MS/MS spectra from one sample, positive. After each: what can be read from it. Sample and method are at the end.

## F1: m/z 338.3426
69.0716 (8); 83.0867 (8); 95.0855 (6) <C7H11+>; 97.1017 (8) <C7H13+>; 121.1013 (7) <C9H13+>; 135.1166 (10) <C10H15+>; 149.1320 (8) <C11H17+ loss of C11H27NO>; 303.3053 (34) <C22H39+ loss of H2O + NH3>; 321.3159 (52) <C22H41O+ loss of NH3>; 338.3415 (100) <precursor>
Identity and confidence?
The ion is C22H44NO+. Class: Fatty Acyls. Confidence 1.00. Elutes at 4.5 min.

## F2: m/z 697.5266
363.1886 (1); 514.4559 (11) <C32H61NNaO2+ loss of C5H14NO4P>; 514.4951 (2); 637.3057 (2); 638.4523 (20) <C34H66NNaO6P+ loss of C3H9N>; 679.4728 (4); 680.4279 (1); 697.5217 (100) <precursor>
What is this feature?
Lipid SM 32:1;O2 (C37H75N2O6P, [M+Na]+); chains and positions are not fixed. Confidence 0.92. Elutes at 5.2 min.

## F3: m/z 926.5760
274.2781 (1); 339.2796 (2); 649.5225 (100) <C36H73O9+>; 866.4698 (2); 909.5217 (4); 909.5446 (16) <C49H82O13P+ loss of NH3>; 926.5895 (26)
What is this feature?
Lipid: PI 40:7 (C49H81O13P, [M+NH4]+). Only the total of carbons and double bonds is known. Elutes at 5.3 min.

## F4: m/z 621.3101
223.0517 (8) <C11H12O3P+>; 271.2058 (6) <C19H27O+>; 279.1149 (8); 335.1779 (8); 397.0604 (3) <C17H19O7P2+>; 433.1560 (3); 453.1239 (13) <C21H27O7P2+ loss of C12H24>; 509.1866 (41) <C25H35O7P2+ loss of C8H16>; 565.2499 (27) <C29H43O7P2+ loss of C4H8>; 621.3115 (100) <precursor>
Annotation?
Likely formula C33H50O7P2 ([M+H]+, ion C33H51O7P2+). Class: Benzene and substituted derivatives. Confidence 0.95. Elutes at 4.8 min.
Ranked candidates for C33H50O7P2 [M+H]+: CC(C)(C)c1ccc(OP2OCC3(CO2)COP(=O)(Oc2ccc(C(C)(C)C)cc2C(C)(C)C)OC3)c(C(C)(C)C)c1 0.30; CC(C)(C)c1ccc(OP2(=O)OCC3(CO2)COP(=O)(c2ccc(C(C)(C)C)cc2C(C)(C)C)OC3)c(C(C)(C)C)c1 (in silico) 0.04; other 0.66

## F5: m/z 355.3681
69.0711 (2); 83.0856 (2); 97.1011 (2); 121.1009 (2); 135.1161 (3); 149.1325 (2); 303.3030 (11); 321.3162 (18); 338.3416 (100) <C22H44NO+ loss of NH3>; 355.3682 (4) <precursor>
Best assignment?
Tentative composition C22H47N2O+. Confidence 0.81. Elutes at 4.6 min.

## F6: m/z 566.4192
119.0816 (3); 219.1724 (2); 399.2941 (4); 425.3984 (47) <C27H53O3+ loss of C2H8NO4P>; 520.4044 (3); 548.3845 (6); 548.4085 (5) <C29H59NO6P+ loss of H2O>; 549.4114 (14); 566.4163 (100) <precursor>
Which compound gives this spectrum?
[M+H]+ of LPE 24:0, C29H60NO7P (rule-based lipid annotation). The spectrum gives chain length, not branching or attachment site. Elutes at 5.3 min.

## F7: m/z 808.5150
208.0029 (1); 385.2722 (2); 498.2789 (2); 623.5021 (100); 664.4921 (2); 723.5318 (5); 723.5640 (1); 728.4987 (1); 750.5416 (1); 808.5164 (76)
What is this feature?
Lipid: PS 38:6 (C44H74NO10P, [M+H]+). Sum composition; the individual chains are not resolved. Elutes at 5.2 min.

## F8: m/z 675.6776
135.1163 (1); 149.1308 (1); 240.2307 (1); 268.2621 (1); 303.3042 (8) <C22H39+>; 321.3150 (17) <C22H41O+>; 337.2680 (1); 338.3410 (100) <C22H44NO+>; 675.6752 (22) <precursor>
What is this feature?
The ion is C44H87N2O2+. Confidence 0.98. Elutes at 4.5 min.

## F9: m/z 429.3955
67.0558 (6); 81.0711 (2); 109.1007 (58) <C8H13+>; 127.1110 (12) <C8H15O+>; 181.0038 (2); 267.2682 (5) <C18H35O+ loss of C8H18O3>; 383.3341 (2); 393.3732 (51) <C26H49O2+ loss of 2 H2O>; 411.3839 (100) <C26H51O3+ loss of H2O>; 429.3949 (21) <precursor>
What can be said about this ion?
Likely formula C26H52O4 ([M+H]+, ion C26H53O4+). Confidence 1.00. Elutes at 4.6 min.

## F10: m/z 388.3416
57.0703 (2); 71.0865 (3); 101.0604 (5) <C5H9O2+>; 111.0439 (12) <C6H7O2+>; 129.0543 (36) <C6H9O3+>; 147.0658 (11) <C6H11O4+>; 241.1834 (13); 259.1904 (17) <C14H27O4+ loss of C8H19N>; 371.3138 (100) <C22H43O4+ loss of NH3>; 388.3431 (11) <precursor>
What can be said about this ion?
The ion is C22H46NO4+. Class: Fatty Acyls. Confidence 1.00. Elutes at 4.2 min.

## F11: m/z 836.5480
293.2292 (1); 336.1958 (1); 337.2732 (100) <C21H37O3+>; 361.2759 (1); 385.2734 (83) <C25H37O3+>; 647.4993 (4); 801.5089 (12) <C46H74O9P+ loss of H2O + NH3>; 819.5148 (47) <C46H76O10P+ loss of NH3>; 836.5420 (90) <precursor>
Best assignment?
Likely formula C46H75O10P ([M+NH4]+, ion C46H79NO10P+). Confidence 0.99. Elutes at 4.6 min.

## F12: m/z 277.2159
57.0705 (3); 98.9767 (6); 179.1049 (17); 217.0414 (4); 235.1270 (1); 235.1685 (100) <C15H23O2+ loss of C3H6>; 277.2164 (61) <precursor>
Which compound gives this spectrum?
Likely formula C18H28O2 ([M+H]+, ion C18H29O2+). Confidence 0.97. Elutes at 5.3 min.

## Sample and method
Run details: run type: pooled QC
Data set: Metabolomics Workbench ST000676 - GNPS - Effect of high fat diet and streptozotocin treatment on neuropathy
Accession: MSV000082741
